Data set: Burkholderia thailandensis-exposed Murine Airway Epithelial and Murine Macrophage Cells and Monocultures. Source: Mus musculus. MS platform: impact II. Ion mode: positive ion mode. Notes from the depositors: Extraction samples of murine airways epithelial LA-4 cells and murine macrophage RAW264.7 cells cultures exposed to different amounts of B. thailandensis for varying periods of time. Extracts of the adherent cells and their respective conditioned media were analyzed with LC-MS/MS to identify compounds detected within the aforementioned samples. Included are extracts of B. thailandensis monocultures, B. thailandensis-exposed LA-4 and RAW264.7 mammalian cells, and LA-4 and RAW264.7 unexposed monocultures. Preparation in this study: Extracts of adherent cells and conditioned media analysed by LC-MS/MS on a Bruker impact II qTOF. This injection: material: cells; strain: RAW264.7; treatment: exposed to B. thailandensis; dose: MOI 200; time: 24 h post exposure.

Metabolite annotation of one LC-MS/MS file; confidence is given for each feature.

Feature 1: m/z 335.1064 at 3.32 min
strong (>30%): 335.106 [C16H19N2O4S+ precursor]
medium (5-30%): 91.054 [C7H7+ benzyl/tropylium] 128.053 [C6H10NS+] 159.092 [C10H11N2+] 176.071 [C10H10NO2+] 289.101 [C15H17N2O2S+ (loss of CH2O2)]
weak (<5%): 114.037 [C5H8NS+]
Assignment: [M+H]+, C16H18N2O4S, CC1(C)SC2C(NC(=O)Cc3ccccc3)C(=O)N2C1C(=O)O, Penicillin G [level 2]. Compound class: Carboxylic acids and derivatives.

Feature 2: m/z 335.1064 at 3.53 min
strong (>30%): 335.106 [C16H19N2O4S+ precursor]
medium (5-30%): 91.054 [C7H7+] 128.053 [C6H10NS+] 159.093 [C10H11N2+] 176.071 [C10H10NO2+] 289.101 [C15H17N2O2S+ (loss of CH2O2)]
weak (<5%): 114.037 [C5H8NS+] 173.051 190.056 243.095
Assignment: Tentative: Penicillin G (C16H18N2O4S, [M+H]+), CC1(C)SC2C(NC(=O)Cc3ccccc3)C(=O)N2C1C(=O)O, or a close isomer. Class: Carboxylic acids and derivatives.

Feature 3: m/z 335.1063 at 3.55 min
strong (>30%): 335.106 [C16H19N2O4S+ precursor]
medium (5-30%): 91.054 [C7H7+] 128.053 [C6H10NS+] 159.092 [C10H11N2+] 173.051 176.071 [C10H10NO2+] 289.101 [C15H17N2O2S+ (loss of CH2O2)]
weak (<5%): 114.037 [C5H8NS+] 190.056 243.096
Assignment: Tentative: Penicillin G (C16H18N2O4S, [M+H]+), CC1(C)SC2C(NC(=O)Cc3ccccc3)C(=O)N2C1C(=O)O, or a close isomer.

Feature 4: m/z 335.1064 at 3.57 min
strong (>30%): 335.106 [C16H19N2O4S+ precursor]
medium (5-30%): 91.054 [C7H7+] 128.053 [C6H10NS+] 159.092 [C10H11N2+] 176.071 [C10H10NO2+] 289.101 [C15H17N2O2S+ (loss of CH2O2)]
weak (<5%): 114.037 [C5H8NS+] 173.050 190.056 243.095
Assignment: C16H18N2O4S, [M+H]+: Penicillin G or an isomer (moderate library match). CC1(C)SC2C(NC(=O)Cc3ccccc3)C(=O)N2C1C(=O)O

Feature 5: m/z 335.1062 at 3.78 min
strong (>30%): 335.106 [C16H19N2O4S+ precursor]
medium (5-30%): 91.054 [C7H7+] 114.037 [C5H8NS+] 128.053 [C6H10NS+] 159.092 [C10H11N2+] 173.051 176.071 [C10H10NO2+] 243.096 289.101 [C15H17N2O2S+ (loss of CH2O2)]
weak (<5%): 190.056
Assignment: [M+H]+ of C16H18N2O4S. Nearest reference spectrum Penicillin G, CC1(C)SC2C(NC(=O)Cc3ccccc3)C(=O)N2C1C(=O)O; the fit is partial, so an isomer is as likely. Compound class: Carboxylic acids and derivatives.

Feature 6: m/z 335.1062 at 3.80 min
strong (>30%): 335.106 [C16H19N2O4S+ precursor]
medium (5-30%): 91.054 [C7H7+] 114.038 [C5H8NS+] 128.053 [C6H10NS+] 159.092 [C10H11N2+] 173.051 176.071 [C10H10NO2+] 243.096 289.101 [C15H17N2O2S+ (loss of CH2O2)]
weak (<5%): 190.056
Assignment: [M+H]+ of C16H18N2O4S. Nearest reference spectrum Penicillin G, CC1(C)SC2C(NC(=O)Cc3ccccc3)C(=O)N2C1C(=O)O; the fit is partial, so an isomer is as likely.

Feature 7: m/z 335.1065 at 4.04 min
strong (>30%): 335.106 [C16H19N2O4S+ precursor]
medium (5-30%): 91.054 [C7H7+] 114.037 [C5H8NS+] 128.053 [C6H10NS+] 176.071 [C10H10NO2+] 289.101 [C15H17N2O2S+ (loss of CH2O2)]
weak (<5%): 173.051
Assignment: [M+H]+ of C16H18N2O4S. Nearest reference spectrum Penicillin G, CC1(C)SC2C(NC(=O)Cc3ccccc3)C(=O)N2C1C(=O)O; the fit is partial, so an isomer is as likely.

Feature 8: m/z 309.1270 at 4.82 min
strong (>30%): 128.053 [C6H10NS+] 174.058 [C7H12NO2S+] 309.127 [C15H21N2O3S+ precursor]
medium (5-30%): 91.054 [C7H7+] 100.039 [C4H6NO2+] 136.076 [C8H10NO+] 177.102 [C10H13N2O+] 263.122 [C14H19N2OS+ (loss of CH2O2)]
weak (<5%): 102.037 146.064 [C6H12NOS+]
Assignment: Ion formula C15H21N2O3S+; adduct and structure open.

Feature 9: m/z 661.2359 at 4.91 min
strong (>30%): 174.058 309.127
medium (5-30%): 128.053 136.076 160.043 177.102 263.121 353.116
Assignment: No annotation.

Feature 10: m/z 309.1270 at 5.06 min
strong (>30%): 128.053 [C6H10NS+] 174.059 [C7H12NO2S+] 309.127 [C15H21N2O3S+ precursor]
medium (5-30%): 91.054 [C7H7+] 100.039 [C4H6NO2+] 136.076 [C8H10NO+] 177.103 [C10H13N2O+] 263.121 [C14H19N2OS+ (loss of CH2O2)]
weak (<5%): 113.029 146.064 [C6H12NOS+]
Assignment: Ion formula C15H21N2O3S+; adduct and structure open. Class: Carboxylic acids and derivatives.

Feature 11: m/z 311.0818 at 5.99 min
strong (>30%): 92.049 [C6H6N+] 108.044 [C6H6NO+] 156.077 [C6H10N3O2+] 311.081 [C12H15N4O4S+ precursor]
medium (5-30%): 154.060 [C6H8N3O2+] 173.058
weak (<5%): 127.050 [C5H7N2O2+]
Assignment: [M+H]+ of Sulfadimethoxine (C12H14N4O4S); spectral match. COc1cc(NS(=O)(=O)c2ccc(N)cc2)nc(OC)n1. (Benzenoids > Benzene and substituted derivatives)

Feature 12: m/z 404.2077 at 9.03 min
strong (>30%): 105.070 [C8H9+] 121.065 [C8H9O+]
medium (5-30%): 93.070 [C7H9+] 129.055 [C6H9O3+] 267.123 [C14H19O5+] 387.180 [C22H27O6+ (loss of NH3)]
weak (<5%): 69.034 [C4H5O+] 85.029 [C4H5O2+]
Assignment: Ion C22H30NO6+, likely [M+NH4]+ of C22H26O6; structure open.
Structure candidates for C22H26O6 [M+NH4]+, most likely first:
Cc1ccc(C2OC3COC(c4ccc(C)cc4)OC3C(C(O)CO)O2)cc1: 0.47
Cc1ccc(C2OCC(C(O)C(O)C3COC(c4ccc(C)cc4)O3)O2)cc1: 0.09
Cc1ccccc1C1OC2COC(c3ccccc3C)OC2C(C(O)CO)O1: 0.04
Cc1ccc(C2OCC(C3OC(c4ccc(C)cc4)OC3C(O)CO)O2)cc1: 0.03
something else: 0.37

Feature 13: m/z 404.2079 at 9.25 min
strong (>30%): 105.070 [C8H9+] 121.065 [C8H9O+]
medium (5-30%): 69.033 [C4H5O+] 93.070 [C7H9+] 267.123 [C14H19O5+] 387.181 [C22H27O6+ (loss of NH3)]
weak (<5%): 83.049 [C5H7O+]
Assignment: Ion C22H30NO6+, likely [M+NH4]+ of C22H26O6; structure open.
Structure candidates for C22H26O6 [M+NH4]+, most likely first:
Cc1ccc(C2OC3COC(c4ccc(C)cc4)OC3C(C(O)CO)O2)cc1: 0.47
Cc1ccc(C2OCC(C(O)C(O)C3COC(c4ccc(C)cc4)O3)O2)cc1: 0.09
Cc1ccccc1C1OC2COC(c3ccccc3C)OC2C(C(O)CO)O1: 0.04
Cc1ccc(C2OCC(C3OC(c4ccc(C)cc4)OC3C(O)CO)O2)cc1: 0.03
something else: 0.37

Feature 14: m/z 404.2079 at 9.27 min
strong (>30%): 105.070 [C8H9+] 121.065 [C8H9O+]
medium (5-30%): 85.028 [C4H5O2+] 93.070 [C7H9+] 267.123 [C14H19O5+] 387.181 [C22H27O6+ (loss of NH3)]
weak (<5%): 69.033 [C4H5O+]
Assignment: Ion C22H30NO6+, likely [M+NH4]+ of C22H26O6; structure open.
Structure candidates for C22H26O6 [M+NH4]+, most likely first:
Cc1ccc(C2OC3COC(c4ccc(C)cc4)OC3C(C(O)CO)O2)cc1: 0.47
Cc1ccc(C2OCC(C(O)C(O)C3COC(c4ccc(C)cc4)O3)O2)cc1: 0.09
Cc1ccccc1C1OC2COC(c3ccccc3C)OC2C(C(O)CO)O1: 0.04
Cc1ccc(C2OCC(C3OC(c4ccc(C)cc4)OC3C(O)CO)O2)cc1: 0.03
something else: 0.37

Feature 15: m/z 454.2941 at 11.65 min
strong (>30%): 313.274 [C19H37O3+]
medium (5-30%): 95.087 [C7H11+] 109.102 [C8H13+] 282.280 [C18H36NO+] 454.293 [C21H45NO7P+ precursor]
weak (<5%): 71.085 [C5H11+]
Assignment: LPE 16:0, C21H44NO7P, [M+H]+; lysophosphatidylethanolamine by its class-specific fragments.

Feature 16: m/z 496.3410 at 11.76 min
strong (>30%): 104.107 [C5H14NO+] 184.074 [C5H15NO4P+] 496.339 [C24H51NO7P+ precursor]
medium (5-30%): 86.097 [C5H12N+] 125.000 [C2H6O4P+]
Assignment: [M+H]+ of LPC 16:0, C24H50NO7P (rule-based lipid annotation).

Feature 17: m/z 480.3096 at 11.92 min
strong (>30%): 339.290 [C21H39O3+] 480.309 [C23H47NO7P+ precursor]
medium (5-30%): 83.086 [C6H11+] 95.086 [C7H11+] 109.101 [C8H13+] 121.102 [C9H13+] 216.065 308.295 [C20H38NO+] 462.298 [C23H45NO6P+ (loss of H2O)]
weak (<5%): 135.118
Assignment: Fragments are those of a lysophosphatidylethanolamine. Mass fits LPE 18:1, C23H46NO7P, as [M+H]+.

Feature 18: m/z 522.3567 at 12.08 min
strong (>30%): 104.108 [C5H14NO+] 184.074 [C5H15NO4P+] 522.355 [C26H53NO7P+ precursor]
medium (5-30%): 86.097 [C5H12N+] 125.001 [C2H6O4P+] 185.078
weak (<5%): 166.063
Assignment: Fragments are those of a lysophosphatidylcholine. Mass fits LPC 18:1, C26H52NO7P, as [M+H]+.

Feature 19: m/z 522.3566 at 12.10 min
strong (>30%): 104.107 [C5H14NO+] 184.074 [C5H15NO4P+] 522.355 [C26H53NO7P+ precursor]
medium (5-30%): 86.097 [C5H12N+] 125.000 [C2H6O4P+]
weak (<5%): 166.063
Assignment: Lipid: LPC 18:1 (C26H52NO7P, [M+H]+).

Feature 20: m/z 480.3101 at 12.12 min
strong (>30%): 86.097 [C5H12N+] 104.107 [C5H14NO+] 125.000 [C2H6O4P+] 184.074 [C5H15NO4P+] 339.290 [C21H39O3+]
Assignment: Ion formula C23H47NO7P+; adduct and structure open.

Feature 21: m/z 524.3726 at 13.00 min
strong (>30%): 104.107 [C5H14NO+] 184.074 [C5H15NO4P+] 524.370 [C26H55NO7P+ precursor]
medium (5-30%): 86.097 [C5H12N+] 125.000 [C2H6O4P+]
weak (<5%): 166.063 185.077
Assignment: LPC 18:0, C26H54NO7P, [M+H]+; lysophosphatidylcholine by its class-specific fragments.

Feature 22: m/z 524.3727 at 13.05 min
strong (>30%): 104.108 [C5H14NO+] 184.074 [C5H15NO4P+] 524.371 [C26H55NO7P+ precursor]
medium (5-30%): 86.097 [C5H12N+] 125.000 [C2H6O4P+]
Assignment: [M+H]+ of LPC 18:0, C26H54NO7P (rule-based lipid annotation).

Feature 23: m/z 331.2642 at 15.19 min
strong (>30%): 331.263 [C22H35O2+ precursor]
medium (5-30%): 91.055 [C7H7+] 95.086 [C7H11+] 119.086 [C9H11+] 133.102 [C10H13+] 147.117 [C11H15+] 161.133 [C12H17+]
weak (<5%): 203.179 [C15H23+]
Assignment: Ion formula C22H35O2+; adduct and structure open. Class: Fatty Acyls.

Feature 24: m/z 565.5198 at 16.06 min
strong (>30%): 265.253 [C18H33O+] 283.264 [C18H35O2+]
medium (5-30%): 83.085 [C6H11+] 95.086 [C7H11+] 97.101 [C7H13+] 109.101 [C8H13+] 121.102 [C9H13+] 135.117 [C10H15+] 149.133 [C11H17+] 247.243 [C18H31+]
Assignment: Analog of DG 36:2; mass difference -56.0262, -C3H4O. (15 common, 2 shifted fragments) So [M+H]+ of C36H68O4. The scaffold is a hypothesis.

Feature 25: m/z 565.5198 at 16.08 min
strong (>30%): 265.253 [C18H33O+] 283.264 [C18H35O2+]
medium (5-30%): 83.086 [C6H11+] 95.086 [C7H11+] 97.101 [C7H13+] 109.101 [C8H13+] 121.102 [C9H13+] 135.117 [C10H15+] 149.133 [C11H17+] 247.242 [C18H31+]
Assignment: Ion formula C36H69O4+; adduct and structure open.

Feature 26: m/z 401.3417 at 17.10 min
strong (>30%): 401.341 [C27H45O2+ precursor]
medium (5-30%): 81.070 [C6H9+] 95.085 [C7H11+] 109.102 [C8H13+] 133.102 [C10H13+] 159.117 [C12H15+] 175.112 [C12H15O+]
weak (<5%): 147.117 [C11H15+]
Assignment: Ion formula C27H45O2+; adduct and structure open. Class: Steroids and steroid derivatives.

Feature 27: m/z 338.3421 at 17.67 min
strong (>30%): 338.342 [C22H44NO+ precursor]
medium (5-30%): 81.070 [C6H9+] 83.086 [C6H11+] 95.086 [C7H11+] 97.101 [C7H13+] 109.101 [C8H13+] 121.101 [C9H13+] 135.117 [C10H15+] 303.306 [C22H39+ (loss of H2O + NH3)] 321.316 [C22H41O+ (loss of NH3)]
Assignment: C22H43NO, [M+H]+: FA 22:1 amide or an isomer (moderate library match). (fatty acid amide)

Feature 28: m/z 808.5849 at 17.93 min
strong (>30%): 184.073 [C5H15NO4P+]
medium (5-30%): 414.270 808.582 [C46H83NO8P+ precursor]
weak (<5%): 86.096 [C5H12N+]
Assignment: Ion C46H83NO8P+, likely [M+H]+ of C46H82NO8P; structure open. Class: Glycerophospholipids.

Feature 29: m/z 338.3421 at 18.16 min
strong (>30%): 338.342 [C22H44NO+ precursor]
medium (5-30%): 69.070 [C5H9+] 81.070 [C6H9+] 83.085 [C6H11+] 95.086 [C7H11+] 97.101 [C7H13+] 100.076 [C5H10NO+] 121.101 [C9H13+] 303.305 [C22H39+ (loss of H2O + NH3)] 321.315 [C22H41O+ (loss of NH3)]
Assignment: [M+H]+ of C22H43NO. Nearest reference: FA 22:1 amide; the fit is partial. (fatty acid amide)

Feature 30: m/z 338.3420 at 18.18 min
strong (>30%): 338.342 [C22H44NO+ precursor]
medium (5-30%): 69.070 [C5H9+] 81.070 [C6H9+] 83.085 [C6H11+] 95.086 [C7H11+] 97.101 [C7H13+] 100.076 [C5H10NO+] 121.101 [C9H13+] 303.305 [C22H39+ (loss of H2O + NH3)] 321.315 [C22H41O+ (loss of NH3)]
Assignment: C22H43NO, [M+H]+: FA 22:1 amide or an isomer (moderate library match). (fatty acid amide)

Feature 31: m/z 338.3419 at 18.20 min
strong (>30%): 338.342 [C22H44NO+ precursor]
medium (5-30%): 69.070 [C5H9+] 81.070 [C6H9+] 83.085 [C6H11+] 95.085 [C7H11+] 97.101 [C7H13+] 100.076 [C5H10NO+] 114.092 [C6H12NO+] 303.305 [C22H39+ (loss of H2O + NH3)] 321.315 [C22H41O+ (loss of NH3)]
Assignment: Tentative: FA 22:1 amide (C22H43NO, [M+H]+).

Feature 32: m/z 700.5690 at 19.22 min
strong (>30%): 184.074 264.269 [C18H34N+]
medium (5-30%): 252.270 [C17H34N+] 520.508 [C34H66NO2+] 682.560 [C40H76NO7+ (loss of H2O)]
weak (<5%): 339.289 [C21H39O3+]
Assignment: Fragments are those of a hexosylceramide. Mass fits HexCer 18:1;O2/16:0, C40H77NO8, as [M+H]+.

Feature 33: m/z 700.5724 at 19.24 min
strong (>30%): 184.074 264.269 [C18H34N+]
medium (5-30%): 252.269 [C17H34N+] 282.280 [C18H36NO+] 520.508 [C34H66NO2+] 682.560 [C40H76NO7+ (loss of H2O)]
Assignment: hexosylceramide; HexCer 18:1;O2/16:0; C40H77NO8; [M+H]+.

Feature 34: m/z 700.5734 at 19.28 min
strong (>30%): 264.269 [C18H34N+]
medium (5-30%): 184.074 282.279 [C18H36NO+] 520.509 [C34H66NO2+] 682.562 [C40H76NO7+ (loss of H2O)]
Assignment: [M+H]+ of HexCer 18:1;O2/16:0, C40H77NO8 (rule-based lipid annotation).

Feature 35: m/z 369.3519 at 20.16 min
strong (>30%): 95.085 [C7H11+] 109.101 [C8H13+] 147.117 [C11H15+] 161.133 [C12H17+] 369.352 [C27H45+ precursor]
medium (5-30%): 81.070 [C6H9+] 105.070 [C8H9+] 119.086 [C9H11+] 135.117 [C10H15+] 175.148 [C13H19+]
Assignment: Ion formula C27H45+; adduct and structure open. Class: Steroids and steroid derivatives.

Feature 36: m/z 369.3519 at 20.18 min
strong (>30%): 81.070 [C6H9+] 95.086 [C7H11+] 109.101 [C8H13+] 147.117 [C11H15+] 161.133 [C12H17+] 369.351 [C27H45+ precursor]
medium (5-30%): 105.070 [C8H9+] 119.086 [C9H11+] 135.117 [C10H15+] 175.148 [C13H19+]
Assignment: Ion formula C27H45+; adduct and structure open. Class: Steroids and steroid derivatives.

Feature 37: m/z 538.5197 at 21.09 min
strong (>30%): 264.269 [C18H34N+]
medium (5-30%): 252.269 [C17H34N+] 282.279 [C18H36NO+] 520.508 [C34H66NO2+ (loss of H2O)]
weak (<5%): 82.065
Assignment: Lipid: Cer 18:1;O2/16:0 (C34H67NO3, [M+H]+).

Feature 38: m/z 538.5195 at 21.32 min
strong (>30%): 264.269 [C18H34N+] 520.508 [C34H66NO2+ (loss of H2O)]
medium (5-30%): 252.269 [C17H34N+] 282.280 [C18H36NO+]
weak (<5%): 82.065
Assignment: Fragments are those of a ceramide. Mass fits Cer 18:1;O2/16:0, C34H67NO3, as [M+H]+.
